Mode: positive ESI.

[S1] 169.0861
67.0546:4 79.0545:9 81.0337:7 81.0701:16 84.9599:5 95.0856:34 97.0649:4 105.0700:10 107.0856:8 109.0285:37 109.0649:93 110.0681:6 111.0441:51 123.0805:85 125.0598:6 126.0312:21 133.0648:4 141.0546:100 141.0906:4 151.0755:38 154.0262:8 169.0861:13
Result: Composition C9H13O3+; not identified further. Confidence 1.00. Elutes at 1.5 min.
Peak formulas, by exact mass: 67.0546 C5H7+; 79.0545 C6H7+ (loss of C3H6O3); 81.0337 C5H5O+ (loss of C4H8O2); 81.0701 C6H9+ (loss of C3H4O3); 95.0856 C7H11+ (loss of C2H2O3); 97.0649 C6H9O+ (loss of C3H4O2); 105.0700 C8H9+ (loss of CH2O2 + H2O); 107.0856 C8H11+ (loss of CH2O3); 109.0285 C6H5O2+ (loss of C3H8O); 109.0649 C7H9O+ (loss of C2H4O2); 111.0441 C6H7O2+ (loss of C3H6O); 125.0598 C7H9O2+ (loss of C2H4O); 126.0312 C6H6O3+•; 141.0546 C7H9O3+ (loss of C2H4); 151.0755 C9H11O2+ (loss of H2O); 169.0861 C9H13O3+ precursor

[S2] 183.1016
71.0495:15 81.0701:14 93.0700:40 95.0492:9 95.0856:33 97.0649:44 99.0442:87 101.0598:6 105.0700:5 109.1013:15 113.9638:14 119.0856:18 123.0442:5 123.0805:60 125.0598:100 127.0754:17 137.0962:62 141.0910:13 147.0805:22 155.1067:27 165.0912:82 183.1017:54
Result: Composition C10H15O3+; not identified further. Confidence 1.00. Elutes at 1.6 min.
Peak formulas, by exact mass: 71.0495 C4H7O+; 81.0701 C6H9+; 93.0700 C7H9+ (loss of C3H6O3); 95.0492 C6H7O+ (loss of C4H8O2); 95.0856 C7H11+ (loss of C3H4O3); 97.0649 C6H9O+ (loss of C4H6O2); 99.0442 C5H7O2+ (loss of C5H8O); 101.0598 C5H9O2+ (loss of C5H6O); 105.0700 C8H9+ (loss of C2H6O3); 109.1013 C8H13+ (loss of C2H2O3); 119.0856 C9H11+ (loss of CH2O2 + H2O); 123.0442 C7H7O2+ (loss of C3H8O); 125.0598 C7H9O2+ (loss of C3H6O); 127.0754 C7H11O2+ (loss of C3H4O); 137.0962 C9H13O+ (loss of CH2O2); 141.0910 C8H13O2+ (loss of C2H2O); 147.0805 C10H11O+ (loss of 2 H2O); 155.1067 C9H15O2+ (loss of CO); 165.0912 C10H13O2+ (loss of H2O); 183.1017 C10H15O3+ precursor

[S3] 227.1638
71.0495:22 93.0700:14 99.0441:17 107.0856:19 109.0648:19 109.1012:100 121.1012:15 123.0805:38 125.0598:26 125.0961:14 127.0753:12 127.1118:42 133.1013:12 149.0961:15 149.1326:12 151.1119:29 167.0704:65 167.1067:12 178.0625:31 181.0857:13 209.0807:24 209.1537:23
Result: Ion C13H23O3+, likely [M+H]+ of C13H22O3; structure open. Confidence 0.95. Elutes at 1.7 min.
Peak formulas, by exact mass: 71.0495 C4H7O+; 93.0700 C7H9+; 99.0441 C5H7O2+; 107.0856 C8H11+; 109.0648 C7H9O+; 109.1012 C8H13+; 125.0598 C7H9O2+; 127.0753 C7H11O2+; 127.1118 C8H15O+; 149.0961 C10H13O+ (loss of C3H10O2); 149.1326 C11H17+ (loss of C2H6O3); 151.1119 C10H15O+ (loss of C3H8O2); 167.1067 C10H15O2+ (loss of C3H8O); 209.1537 C13H21O2+ (loss of H2O)

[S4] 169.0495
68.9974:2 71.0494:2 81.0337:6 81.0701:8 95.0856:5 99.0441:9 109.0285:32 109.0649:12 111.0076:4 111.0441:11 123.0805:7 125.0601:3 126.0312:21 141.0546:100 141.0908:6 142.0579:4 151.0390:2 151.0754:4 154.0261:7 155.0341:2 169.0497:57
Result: Ion C8H9O4+, likely [M+H]+ of C8H8O4; structure open. Confidence 0.82. Elutes at 1.7 min.
Chance of each structure for C8H8O4 [M+H]+: 2,6-Dimethoxyquinone, COC1=CC(=O)C=C(OC)C1=O: 0.30; 2,5-Dimethoxy-1,4-benzoquinone, COC1=CC(=O)C(OC)=CC1=O: 0.17; 4,5-dimethoxycyclohexa-3,5-diene-1,2-dione, COC1=CC(=O)C(=O)C=C1OC: 0.09; 3,5-dimethoxycyclohexa-3,5-diene-1,2-dione, COC1=CC(=O)C(=O)C(OC)=C1: 0.05; not listed: 0.39
Peak formulas, by exact mass: 81.0337 C5H5O+ (loss of C3H4O3); 81.0701 C6H9+ (loss of C2O4); 99.0441 C5H7O2+ (loss of C3H2O2); 109.0285 C6H5O2+ (loss of C2H4O2); 111.0441 C6H7O2+ (loss of C2H2O2); 126.0312 C6H6O3+•; 141.0546 C7H9O3+ (loss of CO); 169.0497 C8H9O4+ precursor

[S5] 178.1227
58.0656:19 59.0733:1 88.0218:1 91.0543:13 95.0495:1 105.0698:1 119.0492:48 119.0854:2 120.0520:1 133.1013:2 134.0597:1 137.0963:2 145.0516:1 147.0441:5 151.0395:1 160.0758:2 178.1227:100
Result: Composition C11H16NO+; not identified further. Confidence 1.00. Elutes at 1.7 min.
Chance of each structure for C11H16NO [M]+: (2-formylphenyl)methyl-trimethylazanium, C[N+](C)(C)Cc1ccccc1C=O: 0.16; trimethyl(phenacyl)azanium, C[N+](C)(C)CC(=O)c1ccccc1: 0.09; (3-formylphenyl)methyl-trimethylazanium, C[N+](C)(C)Cc1cccc(C=O)c1: 0.06; not listed: 0.69
Peak formulas, by exact mass: 58.0656 C3H8N+; 91.0543 C7H7+ (loss of C4H9NO); 119.0492 C8H7O+ (loss of C3H9N); 178.1227 C11H16NO+ precursor

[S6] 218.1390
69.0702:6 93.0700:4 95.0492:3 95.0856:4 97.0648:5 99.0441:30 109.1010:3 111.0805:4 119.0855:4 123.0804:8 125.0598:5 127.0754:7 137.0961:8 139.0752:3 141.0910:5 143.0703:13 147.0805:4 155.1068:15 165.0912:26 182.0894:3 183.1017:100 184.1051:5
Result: Ion C10H20NO4+, likely [M+NH4]+ of C10H16O4; structure open. Confidence 0.97. Elutes at 1.8 min.
Chance of each structure for C10H16O4 [M+NH4]+: 6,9-dioxo-decanoic acid, CC(=O)CCC(=O)CCCCC(=O)O: 0.17; not listed: 0.83
Peak formulas, by exact mass: 69.0702 C5H9+; 93.0700 C7H9+; 95.0856 C7H11+; 97.0648 C6H9O+; 99.0441 C5H7O2+; 125.0598 C7H9O2+ (loss of C3H11NO2); 127.0754 C7H11O2+ (loss of C3H9NO2); 137.0961 C9H13O+ (loss of CH7NO3); 141.0910 C8H13O2+ (loss of C2H7NO2); 143.0703 C7H11O3+ (loss of C3H9NO); 155.1068 C9H15O2+ (loss of CH5NO2); 165.0912 C10H13O2+ (loss of 2 H2O + NH3); 183.1017 C10H15O3+ (loss of H2O + NH3)

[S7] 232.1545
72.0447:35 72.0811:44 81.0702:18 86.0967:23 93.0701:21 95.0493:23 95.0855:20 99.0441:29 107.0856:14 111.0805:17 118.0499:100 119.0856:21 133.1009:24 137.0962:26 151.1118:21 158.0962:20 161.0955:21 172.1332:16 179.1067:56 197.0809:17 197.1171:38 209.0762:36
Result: Composition C11H22NO4+; not identified further. Confidence 0.93. Elutes at 1.8 min.
Peak formulas, by exact mass: 81.0702 C6H9+; 93.0701 C7H9+; 95.0493 C6H7O+; 95.0855 C7H11+; 99.0441 C5H7O2+; 107.0856 C8H11+; 111.0805 C7H11O+; 119.0856 C9H11+; 137.0962 C9H13O+ (loss of C2H9NO3); 151.1118 C10H15O+ (loss of CH7NO3); 161.0955 C11H13O+ (loss of H9NO3); 172.1332 C9H18NO2+ (loss of C2H4O2); 179.1067 C11H15O2+ (loss of 2 H2O + NH3); 197.1171 C11H17O3+ (loss of H2O + NH3)

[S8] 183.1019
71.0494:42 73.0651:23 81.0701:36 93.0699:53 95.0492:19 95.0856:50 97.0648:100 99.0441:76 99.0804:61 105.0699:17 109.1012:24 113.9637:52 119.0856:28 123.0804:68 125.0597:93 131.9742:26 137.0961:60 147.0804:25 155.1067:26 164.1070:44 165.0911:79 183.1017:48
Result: Composition C10H15O3+; not identified further. Confidence 0.99. Elutes at 1.8 min.
Peak formulas, by exact mass: 71.0494 C4H7O+; 73.0651 C4H9O+; 81.0701 C6H9+; 93.0699 C7H9+ (loss of C3H6O3); 95.0492 C6H7O+ (loss of C4H8O2); 95.0856 C7H11+ (loss of C3H4O3); 97.0648 C6H9O+ (loss of C4H6O2); 99.0441 C5H7O2+ (loss of C5H8O); 99.0804 C6H11O+ (loss of C4H4O2); 105.0699 C8H9+ (loss of C2H6O3); 109.1012 C8H13+ (loss of C2H2O3); 119.0856 C9H11+ (loss of CH2O2 + H2O); 125.0597 C7H9O2+ (loss of C3H6O); 137.0961 C9H13O+ (loss of CH2O2); 147.0804 C10H11O+ (loss of 2 H2O); 155.1067 C9H15O2+ (loss of CO); 165.0911 C10H13O2+ (loss of H2O); 183.1017 C10H15O3+ precursor

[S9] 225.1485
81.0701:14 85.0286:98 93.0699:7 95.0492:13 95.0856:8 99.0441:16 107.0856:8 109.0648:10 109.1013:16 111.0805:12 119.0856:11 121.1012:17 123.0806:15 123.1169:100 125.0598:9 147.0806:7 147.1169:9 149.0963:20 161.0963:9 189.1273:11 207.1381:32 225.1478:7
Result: Composition C13H21O3+; not identified further. Confidence 1.00. Elutes at 1.9 min.
Peak formulas, by exact mass: 81.0701 C6H9+; 85.0286 C4H5O2+; 93.0699 C7H9+; 95.0492 C6H7O+; 95.0856 C7H11+; 99.0441 C5H7O2+; 107.0856 C8H11+; 109.0648 C7H9O+; 109.1013 C8H13+; 111.0805 C7H11O+; 119.0856 C9H11+; 123.1169 C9H15+; 125.0598 C7H9O2+; 147.0806 C10H11O+ (loss of C3H10O2); 147.1169 C11H15+ (loss of C2H6O3); 149.0963 C10H13O+ (loss of C3H8O2); 161.0963 C11H13O+ (loss of C2H8O2); 189.1273 C13H17O+ (loss of 2 H2O); 207.1381 C13H19O2+ (loss of H2O); 225.1478 C13H21O3+ precursor

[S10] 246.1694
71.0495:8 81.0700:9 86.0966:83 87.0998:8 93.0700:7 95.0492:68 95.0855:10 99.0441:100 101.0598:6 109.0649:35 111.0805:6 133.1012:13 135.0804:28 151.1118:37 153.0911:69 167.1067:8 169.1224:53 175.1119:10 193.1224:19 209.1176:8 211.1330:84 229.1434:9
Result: Composition C12H24NO4+; not identified further. Confidence 1.00. Elutes at 1.9 min.
Peak formulas, by exact mass: 71.0495 C4H7O+; 81.0700 C6H9+; 93.0700 C7H9+; 95.0492 C6H7O+; 95.0855 C7H11+; 99.0441 C5H7O2+; 101.0598 C5H9O2+; 109.0649 C7H9O+; 111.0805 C7H11O+; 135.0804 C9H11O+; 151.1118 C10H15O+ (loss of C2H9NO3); 153.0911 C9H13O2+ (loss of C3H11NO2); 167.1067 C10H15O2+ (loss of C2H9NO2); 169.1224 C10H17O2+ (loss of C2H7NO2); 175.1119 C12H15O+ (loss of H9NO3); 193.1224 C12H17O2+ (loss of 2 H2O + NH3); 211.1330 C12H19O3+ (loss of H2O + NH3); 229.1434 C12H21O4+ (loss of NH3)

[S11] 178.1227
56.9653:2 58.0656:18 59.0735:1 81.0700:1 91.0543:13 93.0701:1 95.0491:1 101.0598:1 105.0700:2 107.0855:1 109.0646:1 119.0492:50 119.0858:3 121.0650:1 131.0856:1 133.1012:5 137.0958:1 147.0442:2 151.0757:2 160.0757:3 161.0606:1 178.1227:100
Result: Composition C11H16NO+; not identified further. Confidence 1.00. Elutes at 1.9 min.
Chance of each structure for C11H16NO [M]+: (2-formylphenyl)methyl-trimethylazanium, C[N+](C)(C)Cc1ccccc1C=O: 0.16; trimethyl(phenacyl)azanium, C[N+](C)(C)CC(=O)c1ccccc1: 0.09; (3-formylphenyl)methyl-trimethylazanium, C[N+](C)(C)Cc1cccc(C=O)c1: 0.06; not listed: 0.69
Peak formulas, by exact mass: 58.0656 C3H8N+; 91.0543 C7H7+ (loss of C4H9NO); 105.0700 C8H9+ (loss of C3H7NO); 119.0492 C8H7O+ (loss of C3H9N); 119.0858 C9H11+ (loss of C2H5NO); 178.1227 C11H16NO+ precursor

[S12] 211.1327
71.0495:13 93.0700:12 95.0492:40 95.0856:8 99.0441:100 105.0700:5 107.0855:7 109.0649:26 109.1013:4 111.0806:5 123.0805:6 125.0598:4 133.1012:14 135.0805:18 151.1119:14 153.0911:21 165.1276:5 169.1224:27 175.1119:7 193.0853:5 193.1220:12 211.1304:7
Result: Composition C12H19O3+; not identified further. Confidence 1.00. Elutes at 2.0 min.
Peak formulas, by exact mass: 71.0495 C4H7O+; 93.0700 C7H9+; 95.0492 C6H7O+; 95.0856 C7H11+; 99.0441 C5H7O2+; 105.0700 C8H9+; 107.0855 C8H11+; 109.0649 C7H9O+; 109.1013 C8H13+; 111.0806 C7H11O+; 125.0598 C7H9O2+ (loss of C5H10O); 135.0805 C9H11O+ (loss of C3H8O2); 151.1119 C10H15O+ (loss of C2H4O2); 153.0911 C9H13O2+ (loss of C3H6O); 165.1276 C11H17O+ (loss of CH2O2); 169.1224 C10H17O2+ (loss of C2H2O); 175.1119 C12H15O+ (loss of 2 H2O); 193.1220 C12H17O2+ (loss of H2O)

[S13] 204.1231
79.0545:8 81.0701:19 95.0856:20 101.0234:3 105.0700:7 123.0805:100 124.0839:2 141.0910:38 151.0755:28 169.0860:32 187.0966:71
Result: Composition C9H18NO4+; not identified further. Confidence 1.00. Elutes at 2.0 min.
Peak formulas, by exact mass: 79.0545 C6H7+; 81.0701 C6H9+; 95.0856 C7H11+; 105.0700 C8H9+ (loss of CH9NO4); 141.0910 C8H13O2+ (loss of CH5NO2); 151.0755 C9H11O2+ (loss of 2 H2O + NH3); 169.0860 C9H13O3+ (loss of H2O + NH3); 187.0966 C9H15O4+ (loss of NH3)

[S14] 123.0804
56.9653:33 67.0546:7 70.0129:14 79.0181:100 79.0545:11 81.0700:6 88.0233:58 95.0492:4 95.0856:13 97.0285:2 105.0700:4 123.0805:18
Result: Ion C8H11O+, likely [M+H]+ of C8H10O; structure open. Confidence 0.98. Elutes at 2.0 min.
Peak formulas, by exact mass: 67.0546 C5H7+ (loss of C3H4O); 79.0181 C5H3O+ (loss of C3H8); 79.0545 C6H7+ (loss of C2H4O); 81.0700 C6H9+ (loss of C2H2O); 95.0856 C7H11+ (loss of CO)

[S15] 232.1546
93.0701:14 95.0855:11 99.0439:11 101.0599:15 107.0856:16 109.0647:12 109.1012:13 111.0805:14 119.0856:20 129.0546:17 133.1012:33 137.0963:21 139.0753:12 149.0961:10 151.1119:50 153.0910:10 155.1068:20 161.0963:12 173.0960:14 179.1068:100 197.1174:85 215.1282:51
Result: Composition C11H22NO4+; not identified further. Confidence 1.00. Elutes at 2.0 min.
Peak formulas, by exact mass: 93.0701 C7H9+; 95.0855 C7H11+; 99.0439 C5H7O2+; 101.0599 C5H9O2+; 107.0856 C8H11+; 109.0647 C7H9O+; 109.1012 C8H13+; 111.0805 C7H11O+; 119.0856 C9H11+; 129.0546 C6H9O3+; 137.0963 C9H13O+ (loss of C2H9NO3); 139.0753 C8H11O2+ (loss of C3H11NO2); 149.0961 C10H13O+ (loss of CH9NO3); 151.1119 C10H15O+ (loss of CH7NO3); 153.0910 C9H13O2+ (loss of C2H9NO2); 155.1068 C9H15O2+ (loss of C2H7NO2); 161.0963 C11H13O+ (loss of H9NO3); 179.1068 C11H15O2+ (loss of 2 H2O + NH3); 197.1174 C11H17O3+ (loss of H2O + NH3); 215.1282 C11H19O4+ (loss of NH3)

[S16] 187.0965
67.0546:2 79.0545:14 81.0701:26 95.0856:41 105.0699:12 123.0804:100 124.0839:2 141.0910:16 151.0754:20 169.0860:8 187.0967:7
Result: Composition C9H15O4+; not identified further. Confidence 1.00. Elutes at 2.0 min.
Peak formulas, by exact mass: 79.0545 C6H7+; 81.0701 C6H9+; 95.0856 C7H11+ (loss of C2H4O4); 105.0699 C8H9+ (loss of CH6O4); 141.0910 C8H13O2+ (loss of CH2O2); 151.0754 C9H11O2+ (loss of 2 H2O); 169.0860 C9H13O3+ (loss of H2O); 187.0967 C9H15O4+ precursor

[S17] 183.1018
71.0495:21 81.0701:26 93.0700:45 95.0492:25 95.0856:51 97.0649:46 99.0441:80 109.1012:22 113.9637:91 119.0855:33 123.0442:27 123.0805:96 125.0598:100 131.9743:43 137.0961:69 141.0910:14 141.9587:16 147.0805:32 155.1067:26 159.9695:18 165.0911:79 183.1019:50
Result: Composition C10H15O3+; not identified further. Confidence 0.99. Elutes at 2.0 min.
Peak formulas, by exact mass: 71.0495 C4H7O+; 81.0701 C6H9+; 93.0700 C7H9+ (loss of C3H6O3); 95.0492 C6H7O+ (loss of C4H8O2); 95.0856 C7H11+ (loss of C3H4O3); 97.0649 C6H9O+ (loss of C4H6O2); 99.0441 C5H7O2+ (loss of C5H8O); 109.1012 C8H13+ (loss of C2H2O3); 119.0855 C9H11+ (loss of CH2O2 + H2O); 123.0442 C7H7O2+ (loss of C3H8O); 125.0598 C7H9O2+ (loss of C3H6O); 137.0961 C9H13O+ (loss of CH2O2); 141.0910 C8H13O2+ (loss of C2H2O); 147.0805 C10H11O+ (loss of 2 H2O); 155.1067 C9H15O2+ (loss of CO); 165.0911 C10H13O2+ (loss of H2O); 183.1019 C10H15O3+ precursor

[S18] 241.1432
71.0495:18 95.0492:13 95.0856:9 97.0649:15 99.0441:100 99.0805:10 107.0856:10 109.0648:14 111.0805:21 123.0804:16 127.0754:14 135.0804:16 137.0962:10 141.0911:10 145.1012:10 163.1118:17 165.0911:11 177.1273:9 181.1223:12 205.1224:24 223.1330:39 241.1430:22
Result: Composition C13H21O4+; not identified further. Confidence 0.99. Elutes at 2.0 min.
Chance of each structure for C13H20O4 [M+H]+: tridecane-2,5,8,11-tetrone, CCC(=O)CCC(=O)CCC(=O)CCC(C)=O: 0.10; tridecane-2,5,8,12-tetrone, CC(=O)CCCC(=O)CCC(=O)CCC(C)=O: 0.06; tridecane-2,5,9,12-tetrone, CC(=O)CCC(=O)CCCC(=O)CCC(C)=O: 0.06; not listed: 0.78
Peak formulas, by exact mass: 71.0495 C4H7O+; 95.0492 C6H7O+; 95.0856 C7H11+; 97.0649 C6H9O+; 99.0441 C5H7O2+; 99.0805 C6H11O+; 107.0856 C8H11+; 109.0648 C7H9O+; 111.0805 C7H11O+; 127.0754 C7H11O2+; 135.0804 C9H11O+; 137.0962 C9H13O+; 141.0911 C8H13O2+; 145.1012 C11H13+ (loss of C2H8O4); 163.1118 C11H15O+ (loss of C2H6O3); 165.0911 C10H13O2+ (loss of C3H8O2); 177.1273 C12H17O+ (loss of CH2O2 + H2O); 181.1223 C11H17O2+ (loss of C2H4O2); 205.1224 C13H17O2+ (loss of 2 H2O); 223.1330 C13H19O3+ (loss of H2O); 241.1430 C13H21O4+ precursor

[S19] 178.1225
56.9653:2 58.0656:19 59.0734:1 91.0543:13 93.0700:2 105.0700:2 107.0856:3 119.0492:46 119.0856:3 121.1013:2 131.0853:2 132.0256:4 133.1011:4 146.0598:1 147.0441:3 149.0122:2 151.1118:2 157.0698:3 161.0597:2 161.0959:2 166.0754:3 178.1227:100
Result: Composition C11H16NO+; not identified further. Confidence 1.00. Elutes at 2.1 min.
Chance of each structure for C11H16NO [M]+: (2-formylphenyl)methyl-trimethylazanium, C[N+](C)(C)Cc1ccccc1C=O: 0.16; trimethyl(phenacyl)azanium, C[N+](C)(C)CC(=O)c1ccccc1: 0.09; (3-formylphenyl)methyl-trimethylazanium, C[N+](C)(C)Cc1cccc(C=O)c1: 0.06; not listed: 0.69
Peak formulas, by exact mass: 58.0656 C3H8N+; 91.0543 C7H7+ (loss of C4H9NO); 105.0700 C8H9+ (loss of C3H7NO); 107.0856 C8H11+ (loss of C3H5NO); 119.0492 C8H7O+ (loss of C3H9N); 119.0856 C9H11+ (loss of C2H5NO); 131.0853 C10H11+ (loss of CH5NO); 161.0959 C11H13O+ (loss of NH3); 178.1227 C11H16NO+ precursor

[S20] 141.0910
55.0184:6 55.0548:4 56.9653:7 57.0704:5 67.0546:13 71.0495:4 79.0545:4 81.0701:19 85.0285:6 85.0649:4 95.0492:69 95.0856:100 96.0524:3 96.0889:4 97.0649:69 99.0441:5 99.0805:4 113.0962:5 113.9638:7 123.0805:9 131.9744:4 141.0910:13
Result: Composition C8H13O2+; not identified further. Confidence 0.99. Elutes at 2.2 min.
Peak formulas, by exact mass: 55.0184 C3H3O+ (loss of C5H10O); 57.0704 C4H9+ (loss of C4H4O2); 67.0546 C5H7+ (loss of C3H6O2); 81.0701 C6H9+ (loss of C2H4O2); 85.0285 C4H5O2+ (loss of C4H8); 95.0492 C6H7O+ (loss of C2H6O); 95.0856 C7H11+ (loss of CH2O2); 97.0649 C6H9O+ (loss of C2H4O); 99.0441 C5H7O2+ (loss of C3H6); 113.0962 C7H13O+ (loss of CO); 141.0910 C8H13O2+ precursor

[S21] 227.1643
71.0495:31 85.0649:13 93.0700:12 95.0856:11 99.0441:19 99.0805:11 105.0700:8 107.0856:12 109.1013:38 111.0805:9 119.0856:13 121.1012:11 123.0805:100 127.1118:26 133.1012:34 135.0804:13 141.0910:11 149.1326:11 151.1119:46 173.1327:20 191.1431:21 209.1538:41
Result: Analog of 7-methylidene-10-oxo-4-propan-2-ylundec-5-enoic acid (C=C(C=CC(CCC(=O)O)C(C)C)CCC(C)=O); mass difference -26.0157, -C2H2. So [M+H]+ of C13H22O3. The link is tentative. Elutes at 2.2 min.
Peak formulas, by exact mass: 71.0495 C4H7O+; 85.0649 C5H9O+; 93.0700 C7H9+; 95.0856 C7H11+; 99.0441 C5H7O2+; 105.0700 C8H9+; 107.0856 C8H11+; 109.1013 C8H13+; 111.0805 C7H11O+; 119.0856 C9H11+; 127.1118 C8H15O+; 141.0910 C8H13O2+ (loss of C5H10O); 149.1326 C11H17+ (loss of C2H6O3); 151.1119 C10H15O+ (loss of C3H8O2); 173.1327 C13H17+ (loss of 3 H2O); 191.1431 C13H19O+ (loss of 2 H2O); 209.1538 C13H21O2+ (loss of H2O)

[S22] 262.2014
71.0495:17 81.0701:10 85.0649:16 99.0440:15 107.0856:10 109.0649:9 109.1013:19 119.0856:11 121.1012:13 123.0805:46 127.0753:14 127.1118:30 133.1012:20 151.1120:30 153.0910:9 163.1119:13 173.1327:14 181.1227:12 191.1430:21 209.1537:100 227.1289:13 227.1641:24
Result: Ion C13H28NO4+, likely [M+NH4]+ of C13H24O4; structure open. Confidence 0.90. Elutes at 2.2 min.
Peak formulas, by exact mass: 71.0495 C4H7O+; 81.0701 C6H9+; 85.0649 C5H9O+; 99.0440 C5H7O2+; 107.0856 C8H11+; 109.0649 C7H9O+; 109.1013 C8H13+; 119.0856 C9H11+; 127.0753 C7H11O2+; 127.1118 C8H15O+; 151.1120 C10H15O+; 163.1119 C11H15O+ (loss of C2H13NO3); 173.1327 C13H17+ (loss of H11NO4); 181.1227 C11H17O2+ (loss of C2H11NO2); 191.1430 C13H19O+ (loss of H9NO3); 209.1537 C13H21O2+ (loss of 2 H2O + NH3); 227.1641 C13H23O3+ (loss of H2O + NH3)

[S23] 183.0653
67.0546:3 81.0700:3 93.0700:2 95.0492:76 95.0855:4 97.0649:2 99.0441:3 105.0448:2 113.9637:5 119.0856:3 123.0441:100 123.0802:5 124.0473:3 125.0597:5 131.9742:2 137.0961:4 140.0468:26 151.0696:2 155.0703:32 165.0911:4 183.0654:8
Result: Ion C9H11O4+, likely [M+H]+ of C9H10O4; structure open. Confidence 0.96. Elutes at 2.2 min.
Chance of each structure for C9H10O4 [M+H]+: Syringaldehyde, COc1cc(C=O)cc(OC)c1O: 0.29; 5-hydroxy-2,4-dimethoxybenzaldehyde, COc1cc(OC)c(C=O)cc1O: 0.03; 4-hydroxy-2,5-dimethoxybenzaldehyde, COc1cc(C=O)c(OC)cc1O: 0.03; not listed: 0.65
Peak formulas, by exact mass: 95.0492 C6H7O+ (loss of C3H4O3); 123.0441 C7H7O2+ (loss of C2H4O2); 125.0597 C7H9O2+ (loss of C2H2O2); 140.0468 C7H8O3+•; 155.0703 C8H11O3+ (loss of CO); 183.0654 C9H11O4+ precursor

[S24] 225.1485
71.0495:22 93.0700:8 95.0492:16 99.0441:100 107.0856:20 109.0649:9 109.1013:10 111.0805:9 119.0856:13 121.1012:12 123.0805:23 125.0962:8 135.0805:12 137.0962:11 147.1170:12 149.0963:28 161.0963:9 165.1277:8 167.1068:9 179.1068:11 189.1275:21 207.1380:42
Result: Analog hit: 7-methylidene-10-oxo-4-propan-2-ylundec-5-enoic acid | C=C(C=CC(CCC(=O)O)C(C)C)CCC(C)=O | [M+H]+ | delta -28.0313 | -C2H4. Likely C13H20O3, observed as [M+H]+. The link is tentative. Elutes at 2.2 min.
Peak formulas, by exact mass: 93.0700 C7H9+; 95.0492 C6H7O+; 99.0441 C5H7O2+; 107.0856 C8H11+; 109.0649 C7H9O+; 109.1013 C8H13+; 111.0805 C7H11O+; 119.0856 C9H11+; 137.0962 C9H13O+ (loss of C4H8O2); 147.1170 C11H15+ (loss of C2H6O3); 149.0963 C10H13O+ (loss of C3H8O2); 161.0963 C11H13O+ (loss of C2H8O2); 165.1277 C11H17O+ (loss of C2H4O2); 167.1068 C10H15O2+ (loss of C3H6O); 179.1068 C11H15O2+ (loss of C2H6O); 189.1275 C13H17O+ (loss of 2 H2O); 207.1380 C13H19O2+ (loss of H2O)

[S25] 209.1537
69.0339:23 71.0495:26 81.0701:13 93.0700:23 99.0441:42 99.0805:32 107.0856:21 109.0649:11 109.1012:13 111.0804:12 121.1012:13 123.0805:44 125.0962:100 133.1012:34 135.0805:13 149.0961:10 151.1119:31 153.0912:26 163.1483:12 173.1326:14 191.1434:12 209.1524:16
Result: Composition C13H21O2+; not identified further. Confidence 1.00. Elutes at 2.3 min.
Peak formulas, by exact mass: 69.0339 C4H5O+; 71.0495 C4H7O+; 81.0701 C6H9+; 93.0700 C7H9+; 99.0441 C5H7O2+; 99.0805 C6H11O+; 107.0856 C8H11+; 109.0649 C7H9O+; 109.1012 C8H13+; 111.0804 C7H11O+ (loss of C6H10O); 135.0805 C9H11O+ (loss of C4H10O); 149.0961 C10H13O+ (loss of C3H8O); 151.1119 C10H15O+ (loss of C3H6O); 153.0912 C9H13O2+ (loss of C4H8); 163.1483 C12H19+ (loss of CH2O2); 173.1326 C13H17+ (loss of 2 H2O); 191.1434 C13H19O+ (loss of H2O); 209.1524 C13H21O2+ precursor

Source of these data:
Source: Homo sapiens
MS platform: Q Exactive
Preparation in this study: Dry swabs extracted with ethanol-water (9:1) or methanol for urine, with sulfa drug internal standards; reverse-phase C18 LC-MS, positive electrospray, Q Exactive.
Run details: clinical group: healthy; extract: ethanol-water (9:1); material: vagina; method: C18 positive ESI, Q Exactive
Title: Amerindians UrbanizationGradient
Keywords: feces, urine, skin, urban
